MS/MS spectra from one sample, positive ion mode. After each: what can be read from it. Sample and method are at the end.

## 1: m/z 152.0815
70.0288 9 C3H4NO+ (C4H6N2 lost)
70.0653 10 C4H8N+ (C3H2N2O lost)
70.9378 4
88.0042 27
89.0601 5
97.0093 23
108.0593 6
110.0713 60 C5H8N3+ (C2H2O lost)
111.0661 11
111.0915 5
124.0869 31 C6H10N3+ (CO lost)
134.0600 6
152.0811 100 C7H10N3O+ precursor
Composition C7H10N3O+; not identified further. Estimated probability 0.99. Observed at 9.4 min.

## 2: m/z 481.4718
86.9473 5
185.9170 7
225.2324 12 C14H29N2+
226.2162 100 C14H28NO+
243.2434 25 C14H31N2O+
281.2947 13 C18H37N2+
282.2781 82 C18H36NO+ (C12H25NO lost)
299.3056 8 C18H39N2O+ (C12H22O lost)
481.4716 9 C30H61N2O2+ precursor
C30H61N2O2+; most likely C30H60N2O2 as [M+H]+. No structure assigned. Estimated probability 0.95. Observed at 9.7 min.
Ranked candidates for C30H60N2O2 [M+H]+: CCCCCCCCCCCCCCCC(=O)NCCNC(=O)CCCCCCCCCCC (in silico): 0.18; other: 0.82

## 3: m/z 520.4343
57.0703 17 C4H9+
71.0859 6 C5H11+
74.9944 3
107.0490 3
149.0593 12 C9H9O2+
165.0655 3
177.0543 100 C10H9O3+
233.1163 6 C14H17O3+
313.7044 3
467.8416 3
489.7546 3
511.8827 3
C32H58NO4+; most likely C32H54O4 as [M+NH4]+. No structure assigned. Estimated probability 0.99. Observed at 10.0 min.

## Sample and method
Sample origin: Mus musculus
Instrument: Q Exactive
Preparation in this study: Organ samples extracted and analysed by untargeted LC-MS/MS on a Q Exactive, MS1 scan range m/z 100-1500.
This injection: material: lung; sex: female
Project: ABX 3D Mouse Plates 22-28
Repository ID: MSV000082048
